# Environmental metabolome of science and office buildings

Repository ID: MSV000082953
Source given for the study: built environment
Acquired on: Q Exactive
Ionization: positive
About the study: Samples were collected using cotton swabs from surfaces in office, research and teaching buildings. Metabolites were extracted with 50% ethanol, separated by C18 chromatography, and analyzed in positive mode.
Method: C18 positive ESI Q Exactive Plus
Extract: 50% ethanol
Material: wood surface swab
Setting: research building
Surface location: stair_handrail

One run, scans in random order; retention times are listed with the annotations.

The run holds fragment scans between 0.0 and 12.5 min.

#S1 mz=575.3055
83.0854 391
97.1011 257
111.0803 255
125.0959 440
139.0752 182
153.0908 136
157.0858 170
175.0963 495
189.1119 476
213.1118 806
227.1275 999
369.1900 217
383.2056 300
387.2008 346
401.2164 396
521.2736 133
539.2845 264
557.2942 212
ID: The ion is C28H47O12+. Likely class: Glycerolipids. Eluted at 323 s.
Peak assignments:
  m/z 83.0854 C6H11+
  m/z 97.1011 C7H13+
  m/z 111.0803 C7H11O+
  m/z 125.0959 C8H13O+
  m/z 139.0752 C8H11O2+
  m/z 153.0908 C9H13O2+
  m/z 157.0858 C8H13O3+
  m/z 175.0963 C8H15O4+
  m/z 189.1119 C9H17O4+
  m/z 213.1118 C11H17O4+
  m/z 227.1275 C12H19O4+
  m/z 369.1900 C19H29O7+
  m/z 383.2056 C20H31O7+
  m/z 387.2008 C19H31O8+
  m/z 401.2164 C20H33O8+
  m/z 521.2736 C28H41O9+ (3 H2O lost)
  m/z 539.2845 C28H43O10+ (2 H2O lost)
  m/z 557.2942 C28H45O11+ (H2O lost)

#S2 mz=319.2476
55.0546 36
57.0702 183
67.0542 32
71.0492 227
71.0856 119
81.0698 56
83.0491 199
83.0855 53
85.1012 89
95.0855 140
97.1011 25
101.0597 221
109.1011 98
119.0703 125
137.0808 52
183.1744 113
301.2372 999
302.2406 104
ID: Ion C17H35O5+, likely [M+H]+ of C17H34O5; structure open. Likely class: Fatty Acyls. Eluted at 371 s.
Structure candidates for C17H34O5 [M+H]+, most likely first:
  [3-hydroxy-2,2-bis(hydroxymethyl)propyl] dodecanoate, CCCCCCCCCCCC(=O)OCC(CO)(CO)CO (0.33)
  none of these (0.67)
Peak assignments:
  m/z 57.0702 C4H9+
  m/z 71.0492 C4H7O+
  m/z 71.0856 C5H11+
  m/z 81.0698 C6H9+
  m/z 83.0491 C5H7O+
  m/z 83.0855 C6H11+
  m/z 85.1012 C6H13+
  m/z 95.0855 C7H11+
  m/z 101.0597 C5H9O2+
  m/z 109.1011 C8H13+
  m/z 119.0703 C5H11O3+
  m/z 137.0808 C5H13O4+
  m/z 183.1744 C12H23O+
  m/z 301.2372 C17H33O4+ (H2O lost)

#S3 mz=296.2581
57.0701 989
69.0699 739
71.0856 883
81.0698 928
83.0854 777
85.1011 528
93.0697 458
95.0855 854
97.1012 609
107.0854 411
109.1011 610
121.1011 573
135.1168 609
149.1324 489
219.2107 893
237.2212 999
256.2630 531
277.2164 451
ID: Ion formula probably C18H34NO2+. Eluted at 380 s.
Peak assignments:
  m/z 57.0701 C4H9+
  m/z 69.0699 C5H9+
  m/z 71.0856 C5H11+
  m/z 81.0698 C6H9+
  m/z 83.0854 C6H11+
  m/z 85.1011 C6H13+
  m/z 93.0697 C7H9+
  m/z 95.0855 C7H11+
  m/z 97.1012 C7H13+
  m/z 107.0854 C8H11+
  m/z 109.1011 C8H13+
  m/z 121.1011 C9H13+
  m/z 135.1168 C10H15+
  m/z 149.1324 C11H17+
  m/z 219.2107 C16H27+ (C2H7NO2 lost)
  m/z 237.2212 C16H29O+ (C2H5NO lost)

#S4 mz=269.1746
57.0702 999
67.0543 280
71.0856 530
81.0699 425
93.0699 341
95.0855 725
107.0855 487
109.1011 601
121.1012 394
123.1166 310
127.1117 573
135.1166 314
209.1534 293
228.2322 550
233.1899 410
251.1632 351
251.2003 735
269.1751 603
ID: The ion is C15H25O4+. Eluted at 326 s.
Peak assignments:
  m/z 57.0702 C4H9+
  m/z 67.0543 C5H7+
  m/z 71.0856 C5H11+
  m/z 81.0699 C6H9+
  m/z 93.0699 C7H9+
  m/z 95.0855 C7H11+
  m/z 107.0855 C8H11+
  m/z 109.1011 C8H13+
  m/z 121.1012 C9H13+
  m/z 123.1166 C9H15+
  m/z 127.1117 C8H15O+
  m/z 135.1166 C10H15+
  m/z 209.1534 C13H21O2+ (C2H4O2 lost)
  m/z 251.1632 C15H23O3+ (H2O lost)
  m/z 269.1751 precursor

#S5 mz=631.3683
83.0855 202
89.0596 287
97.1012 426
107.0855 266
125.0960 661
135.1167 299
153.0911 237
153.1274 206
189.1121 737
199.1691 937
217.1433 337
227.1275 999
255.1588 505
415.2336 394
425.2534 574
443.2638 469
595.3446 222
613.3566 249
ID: The ion is C32H55O12+. Eluted at 372 s.
Peak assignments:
  m/z 83.0855 C6H11+
  m/z 89.0596 C4H9O2+
  m/z 97.1012 C7H13+
  m/z 107.0855 C8H11+
  m/z 125.0960 C8H13O+
  m/z 135.1167 C10H15+
  m/z 153.0911 C9H13O2+
  m/z 153.1274 C10H17O+
  m/z 189.1121 C9H17O4+
  m/z 199.1691 C12H23O2+
  m/z 217.1433 C11H21O4+
  m/z 227.1275 C12H19O4+
  m/z 255.1588 C14H23O4+
  m/z 415.2336 C21H35O8+
  m/z 425.2534 C23H37O7+
  m/z 443.2638 C23H39O8+
  m/z 613.3566 C32H53O11+ (H2O lost)

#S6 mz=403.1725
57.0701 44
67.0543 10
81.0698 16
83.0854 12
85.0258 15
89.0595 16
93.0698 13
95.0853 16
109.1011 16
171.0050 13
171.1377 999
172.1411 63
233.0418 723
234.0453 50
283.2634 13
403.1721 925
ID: Ion C20H28NaO7+, likely [M+Na]+ of C20H28O7; structure open. Another ion of the same compound would help confirm this. Eluted at 375 s.
Peak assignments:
  m/z 57.0701 C4H9+
  m/z 171.1377 C10H19O2+
  m/z 233.0418 C10H10NaO5+
  m/z 403.1721 precursor

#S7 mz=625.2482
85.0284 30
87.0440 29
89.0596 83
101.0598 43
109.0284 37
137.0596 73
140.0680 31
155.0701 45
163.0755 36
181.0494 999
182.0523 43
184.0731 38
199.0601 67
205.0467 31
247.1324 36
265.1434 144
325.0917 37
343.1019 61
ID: Ion C30H41O14+, likely [M+H]+ of C30H40O14; structure open. Eluted at 226 s.
Structure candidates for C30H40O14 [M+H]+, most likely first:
  COc1cc(C(=O)OCC2OC(OC3CC4(C)COC(C)(C3)C4(O)C=CC(C)=CC(=O)O)C(O)C(O)C2O)cc(OC)c1O (0.22)
  none of these (0.78)
Peak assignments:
  m/z 89.0596 C4H9O2+
  m/z 101.0598 C5H9O2+
  m/z 137.0596 C8H9O2+
  m/z 155.0701 C8H11O3+
  m/z 181.0494 C9H9O4+
  m/z 199.0601 C9H11O5+
  m/z 265.1434 C15H21O4+
  m/z 343.1019 C15H19O9+

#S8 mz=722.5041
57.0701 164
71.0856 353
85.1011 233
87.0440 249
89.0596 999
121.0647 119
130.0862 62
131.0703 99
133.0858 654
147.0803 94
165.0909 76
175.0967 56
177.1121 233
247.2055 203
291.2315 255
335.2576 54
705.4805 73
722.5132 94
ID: The ion is C37H72NO12+. Eluted at 422 s.
Peak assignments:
  m/z 57.0701 C4H9+
  m/z 71.0856 C5H11+
  m/z 85.1011 C6H13+
  m/z 87.0440 C4H7O2+
  m/z 89.0596 C4H9O2+
  m/z 121.0647 C8H9O+
  m/z 131.0703 C6H11O3+
  m/z 133.0858 C6H13O3+
  m/z 147.0803 C10H11O+
  m/z 165.0909 C10H13O2+
  m/z 175.0967 C8H15O4+
  m/z 177.1121 C8H17O4+
  m/z 247.2055 C17H27O+
  m/z 291.2315 C19H31O2+
  m/z 335.2576 C21H35O3+
  m/z 705.4805 C37H69O12+ (NH3 lost)

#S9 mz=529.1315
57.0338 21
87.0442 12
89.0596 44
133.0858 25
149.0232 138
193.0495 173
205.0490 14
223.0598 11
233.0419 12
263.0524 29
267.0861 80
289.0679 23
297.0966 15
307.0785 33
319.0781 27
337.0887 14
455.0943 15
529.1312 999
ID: Ion C24H26NaO12+, likely [M+Na]+ of C24H26O12; structure open. Eluted at 231 s.
Peak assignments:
  m/z 57.0338 C3H5O+
  m/z 87.0442 C4H7O2+
  m/z 89.0596 C4H9O2+
  m/z 133.0858 C6H13O3+
  m/z 149.0232 C8H5O3+
  m/z 193.0495 C10H9O4+
  m/z 205.0490 C11H9O4+
  m/z 223.0598 C11H11O5+
  m/z 233.0419 C10H10NaO5+
  m/z 263.0524 C11H12NaO6+
  m/z 267.0861 C13H15O6+
  m/z 289.0679 C13H14NaO6+
  m/z 297.0966 C14H17O7+
  m/z 307.0785 C13H16NaO7+
  m/z 319.0781 C14H16NaO7+
  m/z 337.0887 C14H18NaO8+
  m/z 455.0943 C21H20NaO10+ (C3H6O2 lost)
  m/z 529.1312 precursor

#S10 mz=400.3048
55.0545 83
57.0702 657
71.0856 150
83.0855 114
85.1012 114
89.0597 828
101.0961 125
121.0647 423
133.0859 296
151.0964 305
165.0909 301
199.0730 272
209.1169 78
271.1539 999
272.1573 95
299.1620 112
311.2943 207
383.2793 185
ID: Ion C22H42NO5+, likely [M+NH4]+ of C22H38O5; structure open. Likely class: Benzene and substituted derivatives. Eluted at 402 s.
Structure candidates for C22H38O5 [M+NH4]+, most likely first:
  Triton X-45(n=4), CC(C)(C)CC(C)(C)c1ccc(OCCOCCOCCOCCO)cc1 (0.47)
  none of these (0.53)
Peak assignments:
  m/z 55.0545 C4H7+
  m/z 57.0702 C4H9+
  m/z 71.0856 C5H11+
  m/z 83.0855 C6H11+
  m/z 85.1012 C6H13+
  m/z 101.0961 C6H13O+
  m/z 121.0647 C8H9O+
  m/z 151.0964 C6H15O4+
  m/z 165.0909 C10H13O2+
  m/z 209.1169 C12H17O3+
  m/z 271.1539 C14H23O5+
  m/z 311.2943 C20H39O2+ (C2H3NO3 lost)
  m/z 383.2793 C22H39O5+ (NH3 lost)

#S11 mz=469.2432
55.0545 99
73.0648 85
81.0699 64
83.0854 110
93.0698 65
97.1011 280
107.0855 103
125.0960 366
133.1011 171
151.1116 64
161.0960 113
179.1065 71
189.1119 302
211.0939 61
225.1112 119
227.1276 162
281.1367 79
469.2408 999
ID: Ion formula probably C24H37O9+. Eluted at 300 s.
Peak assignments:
  m/z 55.0545 C4H7+
  m/z 73.0648 C4H9O+
  m/z 81.0699 C6H9+
  m/z 83.0854 C6H11+
  m/z 93.0698 C7H9+
  m/z 97.1011 C7H13+
  m/z 107.0855 C8H11+
  m/z 125.0960 C8H13O+
  m/z 133.1011 C10H13+
  m/z 151.1116 C10H15O+
  m/z 161.0960 C11H13O+
  m/z 179.1065 C11H15O2+
  m/z 189.1119 C9H17O4+
  m/z 225.1112 C12H17O4+
  m/z 227.1276 C12H19O4+
  m/z 469.2408 precursor

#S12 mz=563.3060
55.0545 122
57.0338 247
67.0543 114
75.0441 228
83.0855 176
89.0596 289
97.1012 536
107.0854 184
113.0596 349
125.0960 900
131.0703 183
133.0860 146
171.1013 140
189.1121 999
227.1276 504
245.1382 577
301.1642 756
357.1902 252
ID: The ion is C27H47O12+. Eluted at 271 s.
Peak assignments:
  m/z 55.0545 C4H7+
  m/z 57.0338 C3H5O+
  m/z 67.0543 C5H7+
  m/z 75.0441 C3H7O2+
  m/z 83.0855 C6H11+
  m/z 89.0596 C4H9O2+
  m/z 97.1012 C7H13+
  m/z 107.0854 C8H11+
  m/z 113.0596 C6H9O2+
  m/z 125.0960 C8H13O+
  m/z 131.0703 C6H11O3+
  m/z 133.0860 C6H13O3+
  m/z 171.1013 C9H15O3+
  m/z 189.1121 C9H17O4+
  m/z 227.1276 C12H19O4+
  m/z 245.1382 C12H21O5+
  m/z 301.1642 C15H25O6+
  m/z 357.1902 C18H29O7+

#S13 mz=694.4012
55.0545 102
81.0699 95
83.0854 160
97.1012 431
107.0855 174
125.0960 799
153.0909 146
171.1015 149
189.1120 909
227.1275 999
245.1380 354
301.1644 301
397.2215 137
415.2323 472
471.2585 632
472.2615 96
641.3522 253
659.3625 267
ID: Ion C33H60NO14+, likely [M+NH4]+ of C33H56O14; structure open. Eluted at 329 s.
Peak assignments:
  m/z 55.0545 C4H7+
  m/z 81.0699 C6H9+
  m/z 83.0854 C6H11+
  m/z 97.1012 C7H13+
  m/z 107.0855 C8H11+
  m/z 125.0960 C8H13O+
  m/z 153.0909 C9H13O2+
  m/z 171.1015 C9H15O3+
  m/z 189.1120 C9H17O4+
  m/z 227.1275 C12H19O4+
  m/z 245.1380 C12H21O5+
  m/z 301.1644 C15H25O6+
  m/z 397.2215 C21H33O7+
  m/z 415.2323 C21H35O8+
  m/z 471.2585 C24H39O9+
  m/z 641.3522 C33H53O12+ (2 H2O + NH3 lost)
  m/z 659.3625 C33H55O13+ (H2O + NH3 lost)

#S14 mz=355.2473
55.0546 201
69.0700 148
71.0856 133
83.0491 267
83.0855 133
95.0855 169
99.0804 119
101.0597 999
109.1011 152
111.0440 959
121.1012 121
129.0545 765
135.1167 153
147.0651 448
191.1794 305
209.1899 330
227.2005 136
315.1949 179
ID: The ion is C20H35O5+. Eluted at 378 s.
Peak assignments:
  m/z 55.0546 C4H7+
  m/z 69.0700 C5H9+
  m/z 71.0856 C5H11+
  m/z 83.0491 C5H7O+
  m/z 83.0855 C6H11+
  m/z 95.0855 C7H11+
  m/z 99.0804 C6H11O+
  m/z 101.0597 C5H9O2+
  m/z 109.1011 C8H13+
  m/z 111.0440 C6H7O2+
  m/z 121.1012 C9H13+
  m/z 129.0545 C6H9O3+
  m/z 135.1167 C10H15+
  m/z 147.0651 C6H11O4+
  m/z 191.1794 C14H23+
  m/z 209.1899 C14H25O+
  m/z 227.2005 C14H27O2+

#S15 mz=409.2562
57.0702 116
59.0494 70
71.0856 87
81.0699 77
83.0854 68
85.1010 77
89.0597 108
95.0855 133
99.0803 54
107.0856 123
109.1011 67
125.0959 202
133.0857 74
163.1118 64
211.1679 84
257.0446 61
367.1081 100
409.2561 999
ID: Ion C21H38NaO6+, likely [M+Na]+ of C21H38O6; structure open. Another ion of the same compound would help confirm this. Eluted at 398 s.
Peak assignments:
  m/z 57.0702 C4H9+
  m/z 59.0494 C3H7O+
  m/z 71.0856 C5H11+
  m/z 81.0699 C6H9+
  m/z 83.0854 C6H11+
  m/z 85.1010 C6H13+
  m/z 95.0855 C7H11+
  m/z 99.0803 C6H11O+
  m/z 107.0856 C8H11+
  m/z 109.1011 C8H13+
  m/z 125.0959 C8H13O+
  m/z 163.1118 C11H15O+
  m/z 409.2561 precursor

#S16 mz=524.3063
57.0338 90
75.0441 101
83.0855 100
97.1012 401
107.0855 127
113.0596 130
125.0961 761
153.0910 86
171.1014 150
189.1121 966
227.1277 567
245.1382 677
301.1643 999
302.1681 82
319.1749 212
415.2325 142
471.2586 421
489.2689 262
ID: Ion C24H46NO11+, likely [M+NH4]+ of C24H42O11; structure open. Eluted at 277 s.
Peak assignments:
  m/z 57.0338 C3H5O+
  m/z 75.0441 C3H7O2+
  m/z 83.0855 C6H11+
  m/z 97.1012 C7H13+
  m/z 107.0855 C8H11+
  m/z 113.0596 C6H9O2+
  m/z 125.0961 C8H13O+
  m/z 153.0910 C9H13O2+
  m/z 171.1014 C9H15O3+
  m/z 189.1121 C9H17O4+
  m/z 227.1277 C12H19O4+
  m/z 245.1382 C12H21O5+
  m/z 301.1643 C15H25O6+
  m/z 319.1749 C15H27O7+
  m/z 415.2325 C21H35O8+
  m/z 471.2586 C24H39O9+ (2 H2O + NH3 lost)
  m/z 489.2689 C24H41O10+ (H2O + NH3 lost)

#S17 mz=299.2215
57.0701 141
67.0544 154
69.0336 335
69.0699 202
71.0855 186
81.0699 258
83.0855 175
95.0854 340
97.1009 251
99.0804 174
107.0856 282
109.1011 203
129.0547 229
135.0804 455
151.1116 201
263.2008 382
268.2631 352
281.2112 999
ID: Ion C17H31O4+, likely [M+H]+ of C17H30O4; structure open. Eluted at 352 s.
Peak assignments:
  m/z 57.0701 C4H9+
  m/z 67.0544 C5H7+
  m/z 69.0336 C4H5O+
  m/z 69.0699 C5H9+
  m/z 71.0855 C5H11+
  m/z 81.0699 C6H9+
  m/z 83.0855 C6H11+
  m/z 95.0854 C7H11+
  m/z 97.1009 C7H13+
  m/z 99.0804 C6H11O+
  m/z 107.0856 C8H11+
  m/z 109.1011 C8H13+
  m/z 129.0547 C6H9O3+
  m/z 135.0804 C9H11O+
  m/z 151.1116 C10H15O+
  m/z 263.2008 C17H27O2+ (2 H2O lost)
  m/z 281.2112 C17H29O3+ (H2O lost)

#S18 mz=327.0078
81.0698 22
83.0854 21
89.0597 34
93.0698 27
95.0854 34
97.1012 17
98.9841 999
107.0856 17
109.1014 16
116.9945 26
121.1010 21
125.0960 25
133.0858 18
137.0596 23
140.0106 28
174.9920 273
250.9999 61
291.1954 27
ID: The ion is C9H19Cl3O4P+. Eluted at 328 s.
Structure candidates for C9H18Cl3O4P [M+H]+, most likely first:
  Tris(1-chloro-2-propyl)phosphate, CC(CCl)OP(=O)(OC(C)CCl)OC(C)CCl (0.28)
  bis(1-chloropropan-2-yl) 2-chloropropyl phosphate, CC(Cl)COP(=O)(OC(C)CCl)OC(C)CCl (0.05)
  Tris(2-chloropropyl) phosphate, CC(Cl)COP(=O)(OCC(C)Cl)OCC(C)Cl (0.04)
  none of these (0.63)

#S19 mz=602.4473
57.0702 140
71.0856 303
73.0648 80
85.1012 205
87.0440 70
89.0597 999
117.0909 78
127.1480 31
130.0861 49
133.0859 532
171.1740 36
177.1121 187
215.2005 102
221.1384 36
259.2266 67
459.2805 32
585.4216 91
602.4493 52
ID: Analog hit: Polidocanol | CCCCCCCCCCCCOCCOCCOCCOCCOCCOCCOCCOCCOCCO | [M+NH4]+ | delta +1.9793 | +O -CH2. That gives C29H60O11 ([M+NH4]+). The link is tentative. Eluted at 369 s.
Peak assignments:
  m/z 57.0702 C4H9+
  m/z 71.0856 C5H11+
  m/z 73.0648 C4H9O+
  m/z 85.1012 C6H13+
  m/z 87.0440 C4H7O2+
  m/z 89.0597 C4H9O2+
  m/z 117.0909 C6H13O2+
  m/z 127.1480 C9H19+
  m/z 133.0859 C6H13O3+
  m/z 171.1740 C11H23O+
  m/z 177.1121 C8H17O4+
  m/z 215.2005 C13H27O2+
  m/z 221.1384 C10H21O5+
  m/z 259.2266 C15H31O3+
  m/z 585.4216 C29H61O11+ (NH3 lost)
  m/z 602.4493 precursor

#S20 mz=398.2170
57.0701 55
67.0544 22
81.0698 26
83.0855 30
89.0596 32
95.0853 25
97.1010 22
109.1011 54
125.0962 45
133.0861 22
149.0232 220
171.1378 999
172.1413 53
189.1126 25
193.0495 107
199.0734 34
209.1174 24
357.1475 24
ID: Ion C20H32NO7+, likely [M+NH4]+ of C20H28O7; structure open. Eluted at 376 s.
Peak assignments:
  m/z 57.0701 C4H9+
  m/z 109.1011 C8H13+
  m/z 125.0962 C8H13O+
  m/z 149.0232 C8H5O3+
  m/z 171.1378 C10H19O2+
  m/z 193.0495 C10H9O4+

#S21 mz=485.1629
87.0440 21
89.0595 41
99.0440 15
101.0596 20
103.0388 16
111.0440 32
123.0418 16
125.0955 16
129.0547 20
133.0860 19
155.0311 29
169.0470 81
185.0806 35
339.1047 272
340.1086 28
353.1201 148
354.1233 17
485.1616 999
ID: Ion C20H30NaO12+, likely [M+Na]+ of C20H30O12; structure open. Eluted at 233 s.
Peak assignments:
  m/z 87.0440 C4H7O2+
  m/z 89.0595 C4H9O2+
  m/z 99.0440 C5H7O2+
  m/z 101.0596 C5H9O2+
  m/z 103.0388 C4H7O3+
  m/z 111.0440 C6H7O2+
  m/z 123.0418 C5H8NaO2+
  m/z 125.0955 C8H13O+
  m/z 129.0547 C6H9O3+
  m/z 133.0860 C6H13O3+
  m/z 155.0311 C5H8NaO4+
  m/z 169.0470 C6H10NaO4+
  m/z 185.0806 C9H13O4+
  m/z 339.1047 C14H20NaO8+
  m/z 353.1201 C15H22NaO8+
  m/z 485.1616 precursor

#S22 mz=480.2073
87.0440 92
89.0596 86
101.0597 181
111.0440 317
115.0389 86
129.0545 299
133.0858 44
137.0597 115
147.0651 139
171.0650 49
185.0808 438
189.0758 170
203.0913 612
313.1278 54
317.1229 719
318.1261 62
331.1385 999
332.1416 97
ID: Ion C20H34NO12+, likely [M+NH4]+ of C20H30O12; structure open. Eluted at 233 s.
Peak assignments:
  m/z 87.0440 C4H7O2+
  m/z 89.0596 C4H9O2+
  m/z 101.0597 C5H9O2+
  m/z 111.0440 C6H7O2+
  m/z 115.0389 C5H7O3+
  m/z 129.0545 C6H9O3+
  m/z 133.0858 C6H13O3+
  m/z 137.0597 C8H9O2+
  m/z 147.0651 C6H11O4+
  m/z 171.0650 C8H11O4+
  m/z 185.0808 C9H13O4+
  m/z 189.0758 C8H13O5+
  m/z 203.0913 C9H15O5+
  m/z 313.1278 C15H21O7+
  m/z 317.1229 C14H21O8+
  m/z 331.1385 C15H23O8+

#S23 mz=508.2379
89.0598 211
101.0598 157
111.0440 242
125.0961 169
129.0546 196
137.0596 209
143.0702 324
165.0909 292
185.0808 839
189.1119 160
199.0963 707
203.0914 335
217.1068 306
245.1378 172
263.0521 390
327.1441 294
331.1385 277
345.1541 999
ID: Ion C22H38NO12+, likely [M+NH4]+ of C22H34O12; structure open. Eluted at 255 s.
Peak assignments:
  m/z 89.0598 C4H9O2+
  m/z 101.0598 C5H9O2+
  m/z 111.0440 C6H7O2+
  m/z 125.0961 C8H13O+
  m/z 129.0546 C6H9O3+
  m/z 137.0596 C8H9O2+
  m/z 143.0702 C7H11O3+
  m/z 165.0909 C10H13O2+
  m/z 185.0808 C9H13O4+
  m/z 189.1119 C9H17O4+
  m/z 199.0963 C10H15O4+
  m/z 203.0914 C9H15O5+
  m/z 217.1068 C10H17O5+
  m/z 245.1378 C12H21O5+
  m/z 327.1441 C16H23O7+
  m/z 331.1385 C15H23O8+
  m/z 345.1541 C16H25O8+

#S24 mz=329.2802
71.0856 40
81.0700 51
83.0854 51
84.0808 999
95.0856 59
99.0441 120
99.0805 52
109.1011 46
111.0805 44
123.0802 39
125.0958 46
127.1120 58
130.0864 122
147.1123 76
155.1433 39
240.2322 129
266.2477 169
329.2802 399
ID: Ion C18H37N2O3+, likely [M+H]+ of C18H36N2O3; structure open. Likely class: Carboxylic acids and derivatives. Eluted at 308 s.
Structure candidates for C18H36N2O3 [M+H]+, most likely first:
  Lauroyl Lysine, CCCCCCCCCCCC(=O)NCCCCC(N)C(=O)O (0.26)
  Lys-C12:0, CCCCCCCCCCCC(=O)NC(CCCCN)C(=O)O (0.08)
  none of these (0.66)
Peak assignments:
  m/z 71.0856 C5H11+
  m/z 81.0700 C6H9+
  m/z 83.0854 C6H11+
  m/z 84.0808 C5H10N+
  m/z 95.0856 C7H11+
  m/z 99.0441 C5H7O2+
  m/z 99.0805 C6H11O+
  m/z 109.1011 C8H13+
  m/z 111.0805 C7H11O+
  m/z 125.0958 C8H13O+
  m/z 127.1120 C8H15O+
  m/z 130.0864 C6H12NO2+
  m/z 147.1123 C6H15N2O2+
  m/z 240.2322 C15H30NO+ (C3H7NO2 lost)
  m/z 266.2477 C17H32NO+ (CH5NO2 lost)
  m/z 329.2802 precursor

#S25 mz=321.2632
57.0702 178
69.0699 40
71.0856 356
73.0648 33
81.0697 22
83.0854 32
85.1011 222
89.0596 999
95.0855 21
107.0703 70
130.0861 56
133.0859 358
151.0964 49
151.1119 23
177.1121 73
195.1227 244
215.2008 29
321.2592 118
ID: Ion C17H37O5+, likely [M+H]+ of C17H36O5; structure open. Eluted at 366 s.
Structure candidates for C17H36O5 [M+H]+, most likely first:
  2-[2-[2-(2-nonoxyethoxy)ethoxy]ethoxy]ethanol, CCCCCCCCCOCCOCCOCCOCCO (0.30)
  2-[2-[2-[2-(7-methyloctoxy)ethoxy]ethoxy]ethoxy]ethanol, CC(C)CCCCCCOCCOCCOCCOCCO (0.04)
  none of these (0.66)
Peak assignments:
  m/z 57.0702 C4H9+
  m/z 71.0856 C5H11+
  m/z 85.1011 C6H13+
  m/z 107.0703 C4H11O3+
  m/z 151.0964 C6H15O4+
  m/z 195.1227 C8H19O5+
